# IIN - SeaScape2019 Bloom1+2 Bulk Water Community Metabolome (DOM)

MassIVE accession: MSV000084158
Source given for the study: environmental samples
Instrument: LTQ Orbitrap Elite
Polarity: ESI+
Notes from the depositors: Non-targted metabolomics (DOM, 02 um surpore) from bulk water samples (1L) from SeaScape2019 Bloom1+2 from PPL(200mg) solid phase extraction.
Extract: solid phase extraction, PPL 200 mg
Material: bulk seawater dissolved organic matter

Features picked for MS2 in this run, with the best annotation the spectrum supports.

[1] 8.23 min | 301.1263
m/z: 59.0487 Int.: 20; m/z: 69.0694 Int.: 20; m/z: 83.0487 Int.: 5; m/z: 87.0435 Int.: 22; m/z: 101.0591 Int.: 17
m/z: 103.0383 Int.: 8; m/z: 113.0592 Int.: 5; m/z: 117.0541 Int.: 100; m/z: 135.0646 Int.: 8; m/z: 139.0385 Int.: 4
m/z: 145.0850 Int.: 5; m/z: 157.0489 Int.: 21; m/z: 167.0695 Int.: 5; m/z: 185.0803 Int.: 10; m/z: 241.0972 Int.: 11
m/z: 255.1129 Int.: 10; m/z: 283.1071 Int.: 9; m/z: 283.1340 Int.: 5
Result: The ion is C14H21O7+.
Peaks: 185.0803 C9H13O4+ (C5H8O3 lost); 167.0695 C9H11O3+ (C5H10O4 lost); 157.0489 C7H9O4+ (C7H12O3 lost); 145.0850 C7H13O3+ (C7H8O4 lost); 139.0385 C7H7O3+ (C7H14O4 lost); 135.0646 C5H11O4+ (C9H10O3 lost); 117.0541 C5H9O3+ (C9H12O4 lost); 113.0592 C6H9O2+ (C8H12O5 lost); 103.0383 C4H7O3+ (C10H14O4 lost); 101.0591 C5H9O2+; 87.0435 C4H7O2+; 83.0487 C5H7O+; 69.0694 C5H9+; 59.0487 C3H7O+

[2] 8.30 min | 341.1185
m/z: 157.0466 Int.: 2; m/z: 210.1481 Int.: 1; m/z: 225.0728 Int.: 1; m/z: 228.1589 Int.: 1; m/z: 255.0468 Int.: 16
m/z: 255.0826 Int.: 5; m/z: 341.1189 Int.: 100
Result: Ion C14H22NaO8+, likely [M+Na]+ of C14H22O8; structure open.
Peaks: 341.1189 precursor; 255.0826 C10H16NaO6+ (C4H6O2 lost); 255.0468 C9H12NaO7+ (C5H10O lost); 225.0728 C9H14NaO5+ (C5H8O3 lost); 157.0466 C5H10NaO4+ (C9H12O4 lost)

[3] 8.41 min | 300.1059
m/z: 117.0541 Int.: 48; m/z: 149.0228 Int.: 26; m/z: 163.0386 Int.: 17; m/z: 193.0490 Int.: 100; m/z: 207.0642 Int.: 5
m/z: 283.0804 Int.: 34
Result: Ion C13H18NO7+, likely [M+NH4]+ of C13H14O7; structure open.
Peaks: 283.0804 C13H15O7+ (NH3 lost); 207.0642 C11H11O4+ (C2H7NO3 lost); 193.0490 C10H9O4+ (C3H9NO3 lost); 163.0386 C9H7O3+ (C4H11NO4 lost); 149.0228 C8H5O3+ (C5H13NO4 lost); 117.0541 C5H9O3+ (C8H9NO4 lost)

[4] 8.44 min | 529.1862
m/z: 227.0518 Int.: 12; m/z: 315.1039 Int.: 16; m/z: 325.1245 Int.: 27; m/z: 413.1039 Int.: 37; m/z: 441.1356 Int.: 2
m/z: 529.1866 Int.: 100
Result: Ion C22H34NaO13+, likely [M+Na]+ of C22H34O13; structure open. Class: Carboxylic acids and derivatives.
Peaks: 529.1866 precursor; 441.1356 C18H26NaO11+ (C4H8O2 lost); 413.1039 C16H22NaO11+ (C6H12O2 lost); 325.1245 C14H22NaO7+; 315.1039 C12H20NaO8+; 227.0518 C8H12NaO6+

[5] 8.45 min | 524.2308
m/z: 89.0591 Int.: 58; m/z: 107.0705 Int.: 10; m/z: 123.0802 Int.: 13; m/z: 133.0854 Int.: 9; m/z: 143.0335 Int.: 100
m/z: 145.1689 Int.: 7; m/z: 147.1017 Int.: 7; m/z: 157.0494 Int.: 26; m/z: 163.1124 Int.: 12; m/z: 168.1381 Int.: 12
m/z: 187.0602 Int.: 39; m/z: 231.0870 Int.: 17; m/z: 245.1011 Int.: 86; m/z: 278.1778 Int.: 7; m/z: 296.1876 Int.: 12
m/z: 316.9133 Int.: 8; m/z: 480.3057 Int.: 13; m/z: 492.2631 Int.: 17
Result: Ion C22H38NO13+, likely [M+NH4]+ of C22H34O13; structure open. This ion alone may not settle the call.
Peaks: 245.1011 C11H17O6+; 187.0602 C8H11O5+; 168.1381 C10H18NO+; 157.0494 C7H9O4+; 147.1017 C7H15O3+; 143.0335 C6H7O4+; 133.0854 C6H13O3+; 123.0802 C8H11O+; 107.0705 C4H11O3+; 89.0591 C4H9O2+

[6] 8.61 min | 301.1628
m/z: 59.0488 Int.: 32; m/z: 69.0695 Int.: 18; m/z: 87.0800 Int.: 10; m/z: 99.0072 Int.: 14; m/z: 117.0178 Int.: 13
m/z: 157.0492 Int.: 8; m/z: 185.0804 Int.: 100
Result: Tentative composition C15H25O6+.
Peaks: 185.0804 C9H13O4+ (C6H12O2 lost); 157.0492 C7H9O4+ (C8H16O2 lost); 117.0178 C4H5O4+ (C11H20O2 lost); 99.0072 C4H3O3+; 87.0800 C5H11O+; 69.0695 C5H9+; 59.0488 C3H7O+

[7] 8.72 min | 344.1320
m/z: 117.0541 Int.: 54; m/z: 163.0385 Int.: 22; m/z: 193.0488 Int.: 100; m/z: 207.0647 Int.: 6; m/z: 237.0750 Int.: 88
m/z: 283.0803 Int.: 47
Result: Ion C15H22NO8+, likely [M+NH4]+ of C15H18O8; structure open.
Peaks: 283.0803 C13H15O7+ (C2H7NO lost); 237.0750 C12H13O5+ (C3H9NO3 lost); 207.0647 C11H11O4+ (C4H11NO4 lost); 193.0488 C10H9O4+ (C5H13NO4 lost); 163.0385 C9H7O3+ (C6H15NO5 lost); 117.0541 C5H9O3+

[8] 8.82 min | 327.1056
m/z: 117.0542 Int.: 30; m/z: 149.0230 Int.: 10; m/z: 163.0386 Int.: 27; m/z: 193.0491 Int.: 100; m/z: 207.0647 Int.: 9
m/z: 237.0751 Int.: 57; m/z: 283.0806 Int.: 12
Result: Ion C15H19O8+, likely [M+H]+ of C15H18O8; structure open.
Peaks: 283.0806 C13H15O7+ (C2H4O lost); 237.0751 C12H13O5+ (C3H6O3 lost); 207.0647 C11H11O4+ (C4H8O4 lost); 193.0491 C10H9O4+ (C5H10O4 lost); 163.0386 C9H7O3+ (C6H12O5 lost); 149.0230 C8H5O3+ (C7H14O5 lost); 117.0542 C5H9O3+

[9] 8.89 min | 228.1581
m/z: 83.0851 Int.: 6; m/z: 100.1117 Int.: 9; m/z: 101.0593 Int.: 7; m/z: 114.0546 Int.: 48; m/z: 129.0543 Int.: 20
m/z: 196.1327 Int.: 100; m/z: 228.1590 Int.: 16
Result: Ion C12H22NO3+, likely [M+H]+ of C12H21NO3; structure open. Class: Fatty Acyls.
Candidates for C12H21NO3 [M+H]+, with the chance of each: COC(=O)CCCC(=O)NC1CCCCC1 (in silico), p=0.16; other, p=0.84
Peaks: 228.1590 precursor; 196.1327 C11H18NO2+ (CH4O lost); 129.0543 C6H9O3+ (C6H13N lost); 114.0546 C5H8NO2+ (C7H14O lost); 101.0593 C5H9O2+ (C7H13NO lost); 100.1117 C6H14N+ (C6H8O3 lost); 83.0851 C6H11+ (C6H11NO3 lost)

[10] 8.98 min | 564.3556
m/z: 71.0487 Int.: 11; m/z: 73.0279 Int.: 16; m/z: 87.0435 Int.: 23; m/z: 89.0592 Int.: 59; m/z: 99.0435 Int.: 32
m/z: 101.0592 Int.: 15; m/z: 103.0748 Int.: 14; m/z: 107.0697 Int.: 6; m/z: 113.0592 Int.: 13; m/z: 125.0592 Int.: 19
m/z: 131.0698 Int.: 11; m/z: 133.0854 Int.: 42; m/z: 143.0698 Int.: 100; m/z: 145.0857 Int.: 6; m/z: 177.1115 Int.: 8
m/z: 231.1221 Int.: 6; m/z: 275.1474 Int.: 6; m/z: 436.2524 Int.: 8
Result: Ion C24H54NO13+, likely [M+NH4]+ of C24H50O13; structure open.
Candidates for C24H50O13 [M+NH4]+, with the chance of each: dodecaethylene glycol, OCCOCCOCCOCCOCCOCCOCCOCCOCCOCCOCCOCCO, p=0.20; other, p=0.80
Peaks: 275.1474 C13H23O6+; 231.1221 C11H19O5+; 177.1115 C8H17O4+; 145.0857 C7H13O3+; 143.0698 C7H11O3+; 133.0854 C6H13O3+; 131.0698 C6H11O3+; 125.0592 C7H9O2+; 113.0592 C6H9O2+; 107.0697 C4H11O3+; 103.0748 C5H11O2+; 101.0592 C5H9O2+; 99.0435 C5H7O2+; 89.0592 C4H9O2+; 87.0435 C4H7O2+; 73.0279 C3H5O2+; 71.0487 C4H7O+

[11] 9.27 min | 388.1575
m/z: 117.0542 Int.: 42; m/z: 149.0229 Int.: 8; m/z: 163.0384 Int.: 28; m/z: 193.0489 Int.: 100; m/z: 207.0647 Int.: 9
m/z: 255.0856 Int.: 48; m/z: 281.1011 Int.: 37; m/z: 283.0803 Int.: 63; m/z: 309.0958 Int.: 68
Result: Ion C17H26NO9+, likely [M+NH4]+ of C17H22O9; structure open.
Peaks: 309.0958 C15H17O7+ (C2H9NO2 lost); 283.0803 C13H15O7+ (C4H11NO2 lost); 281.1011 C14H17O6+ (C3H9NO3 lost); 255.0856 C12H15O6+ (C5H11NO3 lost); 207.0647 C11H11O4+ (C6H15NO5 lost); 193.0489 C10H9O4+ (C7H17NO5 lost); 163.0384 C9H7O3+; 149.0229 C8H5O3+; 117.0542 C5H9O3+

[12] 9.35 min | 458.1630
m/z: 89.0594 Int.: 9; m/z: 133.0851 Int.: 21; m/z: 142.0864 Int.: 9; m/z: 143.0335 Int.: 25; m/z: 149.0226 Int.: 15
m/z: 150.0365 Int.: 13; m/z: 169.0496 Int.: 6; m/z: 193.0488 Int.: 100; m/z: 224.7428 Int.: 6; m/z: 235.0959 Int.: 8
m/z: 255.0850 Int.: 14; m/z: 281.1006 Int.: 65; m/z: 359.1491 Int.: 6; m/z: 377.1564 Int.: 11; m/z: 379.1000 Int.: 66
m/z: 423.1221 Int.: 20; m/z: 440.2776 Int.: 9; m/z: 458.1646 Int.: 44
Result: Ion C20H28NO11+, likely [M+NH4]+ of C20H24O11; structure open.
Peaks: 458.1646 precursor; 379.1000 C18H19O9+ (C2H9NO2 lost); 281.1006 C14H17O6+ (C6H11NO5 lost); 255.0850 C12H15O6+; 235.0959 C13H15O4+; 193.0488 C10H9O4+; 169.0496 C8H9O4+; 149.0226 C8H5O3+; 143.0335 C6H7O4+; 133.0851 C6H13O3+; 89.0594 C4H9O2+

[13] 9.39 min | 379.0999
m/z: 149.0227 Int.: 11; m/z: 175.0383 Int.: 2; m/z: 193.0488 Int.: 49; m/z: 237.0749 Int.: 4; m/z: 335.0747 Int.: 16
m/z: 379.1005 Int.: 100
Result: Tentative composition C18H19O9+.
Peaks: 379.1005 precursor; 335.0747 C16H15O8+ (C2H4O lost); 237.0749 C12H13O5+ (C6H6O4 lost); 193.0488 C10H9O4+ (C8H10O5 lost); 175.0383 C10H7O3+; 149.0227 C8H5O3+

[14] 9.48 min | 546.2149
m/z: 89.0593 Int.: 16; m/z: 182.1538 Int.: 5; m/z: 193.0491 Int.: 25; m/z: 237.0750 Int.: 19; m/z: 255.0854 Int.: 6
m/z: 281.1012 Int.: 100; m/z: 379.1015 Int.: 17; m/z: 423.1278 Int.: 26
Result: Ion C24H36NO13+, likely [M+NH4]+ of C24H32O13; structure open.
Peaks: 281.1012 C14H17O6+; 255.0854 C12H15O6+; 237.0750 C12H13O5+; 193.0491 C10H9O4+; 182.1538 C11H20NO+; 89.0593 C4H9O2+

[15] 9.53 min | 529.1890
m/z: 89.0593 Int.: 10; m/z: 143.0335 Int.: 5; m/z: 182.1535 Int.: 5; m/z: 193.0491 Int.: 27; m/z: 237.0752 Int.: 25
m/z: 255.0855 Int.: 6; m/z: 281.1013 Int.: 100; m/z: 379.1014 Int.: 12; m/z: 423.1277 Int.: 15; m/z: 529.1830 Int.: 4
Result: Tentative composition C24H33O13+.
Peaks: 423.1277 C20H23O10+ (C4H10O3 lost); 379.1014 C18H19O9+ (C6H14O4 lost); 281.1013 C14H17O6+; 255.0855 C12H15O6+; 237.0752 C12H13O5+; 193.0491 C10H9O4+; 143.0335 C6H7O4+; 89.0593 C4H9O2+

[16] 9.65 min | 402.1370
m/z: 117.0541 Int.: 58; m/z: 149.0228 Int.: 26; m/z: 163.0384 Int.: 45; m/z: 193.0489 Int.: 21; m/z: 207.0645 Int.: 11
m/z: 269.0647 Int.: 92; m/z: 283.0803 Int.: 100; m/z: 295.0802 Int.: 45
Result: Ion C17H24NO10+, likely [M+NH4]+ of C17H20O10; structure open.
Peaks: 295.0802 C14H15O7+ (C3H9NO3 lost); 283.0803 C13H15O7+ (C4H9NO3 lost); 269.0647 C12H13O7+ (C5H11NO3 lost); 207.0645 C11H11O4+ (C6H13NO6 lost); 193.0489 C10H9O4+; 163.0384 C9H7O3+; 149.0228 C8H5O3+; 117.0541 C5H9O3+

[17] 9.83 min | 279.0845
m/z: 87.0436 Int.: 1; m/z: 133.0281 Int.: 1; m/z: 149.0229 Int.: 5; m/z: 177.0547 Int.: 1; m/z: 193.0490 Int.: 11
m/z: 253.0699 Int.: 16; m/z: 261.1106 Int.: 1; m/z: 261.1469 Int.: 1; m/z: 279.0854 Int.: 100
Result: Tentative composition C14H15O6+.
Peaks: 279.0854 precursor; 253.0699 C12H13O6+ (C2H2 lost); 193.0490 C10H9O4+ (C4H6O2 lost); 177.0547 C10H9O3+ (C4H6O3 lost); 149.0229 C8H5O3+ (C6H10O3 lost); 133.0281 C8H5O2+ (C6H10O4 lost); 87.0436 C4H7O2+ (C10H8O4 lost)

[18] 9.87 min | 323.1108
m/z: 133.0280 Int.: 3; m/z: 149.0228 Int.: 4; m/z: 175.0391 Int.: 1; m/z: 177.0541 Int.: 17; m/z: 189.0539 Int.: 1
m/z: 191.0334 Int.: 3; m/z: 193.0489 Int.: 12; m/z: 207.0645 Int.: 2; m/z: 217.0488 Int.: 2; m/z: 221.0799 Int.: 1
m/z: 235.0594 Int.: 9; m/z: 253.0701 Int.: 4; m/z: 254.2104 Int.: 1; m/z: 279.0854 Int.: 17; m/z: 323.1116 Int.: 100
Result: The ion is C16H19O7+.
Peaks: 323.1116 precursor; 279.0854 C14H15O6+ (C2H4O lost); 253.0701 C12H13O6+ (C4H6O lost); 235.0594 C12H11O5+ (C4H8O2 lost); 221.0799 C12H13O4+ (C4H6O3 lost); 217.0488 C12H9O4+ (C4H10O3 lost); 207.0645 C11H11O4+ (C5H8O3 lost); 193.0489 C10H9O4+ (C6H10O3 lost); 191.0334 C10H7O4+ (C6H12O3 lost); 189.0539 C11H9O3+ (C5H10O4 lost); 177.0541 C10H9O3+ (C6H10O4 lost); 175.0391 C10H7O3+ (C6H12O4 lost); 149.0228 C8H5O3+ (C8H14O4 lost); 133.0280 C8H5O2+ (C8H14O5 lost)

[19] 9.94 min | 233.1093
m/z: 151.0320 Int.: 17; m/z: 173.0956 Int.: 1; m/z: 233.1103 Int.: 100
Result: Ion C13H17N2S+, likely [M+H]+ of C13H16N2S; structure open.
Candidates for C13H16N2S [M+H]+, with the chance of each: N-Cyclohexyl-1,3-benzothiazol-2-amine, c1ccc2sc(NC3CCCCC3)nc2c1, p=0.33; other, p=0.67
Peaks: 233.1103 precursor; 151.0320 C7H7N2S+ (C6H10 lost)

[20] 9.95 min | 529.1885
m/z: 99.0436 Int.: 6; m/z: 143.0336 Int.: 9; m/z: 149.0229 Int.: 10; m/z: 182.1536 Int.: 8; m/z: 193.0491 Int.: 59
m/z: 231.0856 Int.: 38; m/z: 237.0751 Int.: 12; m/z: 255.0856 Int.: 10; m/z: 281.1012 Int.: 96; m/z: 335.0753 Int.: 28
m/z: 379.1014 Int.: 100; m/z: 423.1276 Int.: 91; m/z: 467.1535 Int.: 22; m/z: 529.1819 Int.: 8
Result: Tentative composition C24H33O13+.
Peaks: 467.1535 C22H27O11+ (C2H6O2 lost); 423.1276 C20H23O10+ (C4H10O3 lost); 379.1014 C18H19O9+ (C6H14O4 lost); 335.0753 C16H15O8+ (C8H18O5 lost); 281.1012 C14H17O6+; 255.0856 C12H15O6+; 237.0751 C12H13O5+; 231.0856 C10H15O6+; 193.0491 C10H9O4+; 149.0229 C8H5O3+; 143.0336 C6H7O4+; 99.0436 C5H7O2+

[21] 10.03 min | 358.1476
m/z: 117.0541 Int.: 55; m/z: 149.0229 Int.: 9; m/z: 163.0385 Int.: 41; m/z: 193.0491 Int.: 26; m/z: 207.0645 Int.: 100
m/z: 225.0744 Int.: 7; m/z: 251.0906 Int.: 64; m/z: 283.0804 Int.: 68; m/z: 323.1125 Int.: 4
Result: Ion C16H24NO8+, likely [M+NH4]+ of C16H20O8; structure open.
Peaks: 283.0804 C13H15O7+ (C3H9NO lost); 251.0906 C13H15O5+ (C3H9NO3 lost); 225.0744 C11H13O5+ (C5H11NO3 lost); 207.0645 C11H11O4+ (C5H13NO4 lost); 193.0491 C10H9O4+ (C6H15NO4 lost); 163.0385 C9H7O3+ (C7H17NO5 lost); 149.0229 C8H5O3+; 117.0541 C5H9O3+

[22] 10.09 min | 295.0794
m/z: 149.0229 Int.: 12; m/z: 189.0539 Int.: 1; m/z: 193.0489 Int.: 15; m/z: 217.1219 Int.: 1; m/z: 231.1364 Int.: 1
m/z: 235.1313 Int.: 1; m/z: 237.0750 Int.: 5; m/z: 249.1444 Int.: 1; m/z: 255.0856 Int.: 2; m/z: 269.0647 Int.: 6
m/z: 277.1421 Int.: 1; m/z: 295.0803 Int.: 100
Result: The ion is best explained as C14H15O7+.
Peaks: 295.0803 precursor; 269.0647 C12H13O7+ (C2H2 lost); 237.0750 C12H13O5+ (C2H2O2 lost); 193.0489 C10H9O4+ (C4H6O3 lost); 189.0539 C11H9O3+ (C3H6O4 lost); 149.0229 C8H5O3+ (C6H10O4 lost)

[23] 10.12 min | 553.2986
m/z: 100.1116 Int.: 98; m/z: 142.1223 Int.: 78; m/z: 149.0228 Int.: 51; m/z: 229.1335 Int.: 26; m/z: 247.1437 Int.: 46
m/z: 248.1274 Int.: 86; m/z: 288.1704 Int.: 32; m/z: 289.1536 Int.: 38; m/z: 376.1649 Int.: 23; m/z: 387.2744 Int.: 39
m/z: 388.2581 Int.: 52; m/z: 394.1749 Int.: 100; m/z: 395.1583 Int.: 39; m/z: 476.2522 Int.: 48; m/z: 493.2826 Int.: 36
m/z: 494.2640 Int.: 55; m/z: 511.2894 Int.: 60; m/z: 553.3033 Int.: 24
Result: Ion C30H41N4O6+, likely [M+H]+ of C30H40N4O6; structure open.
Peaks: 553.3033 precursor; 511.2894 C28H39N4O5+ (C2H2O lost); 494.2640 C28H36N3O5+ (C2H5NO lost); 476.2522 C28H34N3O4+ (C2H7NO2 lost); 395.1583 C22H23N2O5+ (C8H18N2O lost); 394.1749 C22H24N3O4+ (C8H17NO2 lost); 388.2581 C22H34N3O3+ (C8H7NO3 lost); 387.2744 C22H35N4O2+ (C8H6O4 lost); 376.1649 C22H22N3O3+ (C8H19NO3 lost); 289.1536 C16H21N2O3+; 288.1704 C16H22N3O2+; 248.1274 C14H18NO3+; 247.1437 C14H19N2O2+; 229.1335 C14H17N2O+; 149.0228 C8H5O3+; 142.1223 C8H16NO+; 100.1116 C6H14N+

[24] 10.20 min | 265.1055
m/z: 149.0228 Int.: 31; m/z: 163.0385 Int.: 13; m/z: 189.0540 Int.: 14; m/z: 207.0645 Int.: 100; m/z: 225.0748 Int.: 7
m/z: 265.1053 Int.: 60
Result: The ion is C14H17O5+.
Peaks: 265.1053 precursor; 225.0748 C11H13O5+ (C3H4 lost); 207.0645 C11H11O4+ (C3H6O lost); 189.0540 C11H9O3+ (C3H8O2 lost); 163.0385 C9H7O3+ (C5H10O2 lost); 149.0228 C8H5O3+ (C6H12O2 lost)

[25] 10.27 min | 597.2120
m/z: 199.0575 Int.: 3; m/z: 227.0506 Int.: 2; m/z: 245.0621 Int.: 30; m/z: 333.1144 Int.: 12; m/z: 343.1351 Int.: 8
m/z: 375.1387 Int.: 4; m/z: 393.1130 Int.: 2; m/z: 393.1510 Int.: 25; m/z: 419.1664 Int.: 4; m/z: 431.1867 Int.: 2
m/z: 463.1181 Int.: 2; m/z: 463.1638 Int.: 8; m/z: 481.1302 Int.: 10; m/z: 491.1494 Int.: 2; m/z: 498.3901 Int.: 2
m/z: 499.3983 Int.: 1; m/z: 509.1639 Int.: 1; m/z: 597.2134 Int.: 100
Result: Ion C26H38NaO14+, likely [M+Na]+ of C26H38O14; structure open.
Peaks: 597.2134 precursor; 509.1639 C24H29O12+ (C2H9NaO2 lost); 491.1494 C22H28NaO11+ (C4H10O3 lost); 481.1302 C20H26NaO12+ (C6H12O2 lost); 463.1181 C20H24NaO11+ (C6H14O3 lost); 431.1867 C18H32NaO10+ (C8H6O4 lost); 419.1664 C20H28NaO8+ (C6H10O6 lost); 393.1510 C18H26NaO8+; 393.1130 C17H22NaO9+; 375.1387 C18H24NaO7+; 343.1351 C14H24NaO8+; 333.1144 C12H22NaO9+; 245.0621 C8H14NaO7+; 199.0575 C7H12NaO5+

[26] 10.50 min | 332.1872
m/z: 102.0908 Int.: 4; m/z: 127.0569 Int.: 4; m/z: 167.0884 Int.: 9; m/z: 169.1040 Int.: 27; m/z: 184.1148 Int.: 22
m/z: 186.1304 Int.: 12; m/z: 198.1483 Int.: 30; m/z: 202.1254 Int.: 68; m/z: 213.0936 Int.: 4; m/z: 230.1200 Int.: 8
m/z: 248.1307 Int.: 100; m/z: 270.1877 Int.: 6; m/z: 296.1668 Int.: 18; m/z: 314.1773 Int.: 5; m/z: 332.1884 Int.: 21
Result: Ion C16H30NO4S+, likely [M+H]+ of C16H29NO4S; structure open.
Peaks: 332.1884 precursor; 314.1773 C16H28NO3S+ (H2O lost); 296.1668 C16H26NO2S+ (2 H2O lost); 270.1877 C15H28NOS+ (CH2O3 lost); 248.1307 C11H22NO3S+ (C5H8O lost); 230.1200 C11H20NO2S+ (C5H10O2 lost); 213.0936 C11H17O2S+ (C5H13NO2 lost); 202.1254 C10H20NOS+ (C6H10O3 lost); 198.1483 C11H20NO2+ (C5H10O2S lost); 186.1304 C10H20NS+ (C6H10O4 lost); 184.1148 C10H18NS+ (C6H12O4 lost); 169.1040 C10H17S+ (C6H13NO4 lost); 167.0884 C10H15S+ (C6H15NO4 lost); 127.0569 C7H11S+; 102.0908 C5H12NO+

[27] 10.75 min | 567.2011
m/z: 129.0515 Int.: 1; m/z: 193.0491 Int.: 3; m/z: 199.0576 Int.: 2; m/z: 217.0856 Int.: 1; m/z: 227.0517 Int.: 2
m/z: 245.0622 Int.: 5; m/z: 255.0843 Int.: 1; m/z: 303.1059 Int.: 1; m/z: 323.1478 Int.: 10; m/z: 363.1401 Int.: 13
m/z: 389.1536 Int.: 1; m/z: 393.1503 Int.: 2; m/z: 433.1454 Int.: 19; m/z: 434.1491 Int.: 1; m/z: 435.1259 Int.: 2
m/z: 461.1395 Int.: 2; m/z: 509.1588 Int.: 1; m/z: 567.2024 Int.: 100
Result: Ion C25H36NaO13+, likely [M+Na]+ of C25H36O13; structure open.
Peaks: 567.2024 precursor; 461.1395 C21H26NaO10+ (C4H10O3 lost); 435.1259 C19H24NaO10+ (C6H12O3 lost); 433.1454 C20H26NaO9+ (C5H10O4 lost); 393.1503 C18H26NaO8+ (C7H10O5 lost); 363.1401 C17H24NaO7+; 323.1478 C17H23O6+; 303.1059 C13H19O8+; 245.0622 C8H14NaO7+; 227.0517 C8H12NaO6+; 217.0856 C13H13O3+; 199.0576 C7H12NaO5+; 193.0491 C10H9O4+; 129.0515 C4H10NaO3+

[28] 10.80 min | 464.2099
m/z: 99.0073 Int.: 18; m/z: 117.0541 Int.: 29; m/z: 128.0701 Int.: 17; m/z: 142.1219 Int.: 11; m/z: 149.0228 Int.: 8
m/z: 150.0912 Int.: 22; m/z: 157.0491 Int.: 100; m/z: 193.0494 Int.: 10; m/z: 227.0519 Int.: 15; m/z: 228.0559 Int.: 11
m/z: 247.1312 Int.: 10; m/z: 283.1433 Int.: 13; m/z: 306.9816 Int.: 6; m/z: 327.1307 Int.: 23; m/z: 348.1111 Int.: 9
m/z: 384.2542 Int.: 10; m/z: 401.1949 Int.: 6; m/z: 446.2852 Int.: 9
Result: The ion is C20H34NO11+. This ion alone may not settle the call.
Peaks: 327.1307 C15H21NO7+•; 247.1312 C15H19O3+; 193.0494 C10H9O4+; 157.0491 C7H9O4+; 150.0912 C9H12NO+; 149.0228 C8H5O3+; 117.0541 C5H9O3+; 99.0073 C4H3O3+

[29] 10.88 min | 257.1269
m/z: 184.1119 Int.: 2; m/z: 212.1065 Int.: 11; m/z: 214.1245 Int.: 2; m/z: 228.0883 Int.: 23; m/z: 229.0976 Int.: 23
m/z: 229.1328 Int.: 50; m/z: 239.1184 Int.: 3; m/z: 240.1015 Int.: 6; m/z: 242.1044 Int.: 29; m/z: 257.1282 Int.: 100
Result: The ion is C15H17N2O2+.
Peaks: 257.1282 precursor; 242.1044 C14H14N2O2+•; 240.1015 C15H14NO2+ (NH3 lost); 229.1328 C14H17N2O+ (CO lost); 228.0883 C13H12N2O2+•; 212.1065 C14H14NO+ (CH3NO lost); 184.1119 C13H14N+ (C2H3NO2 lost)
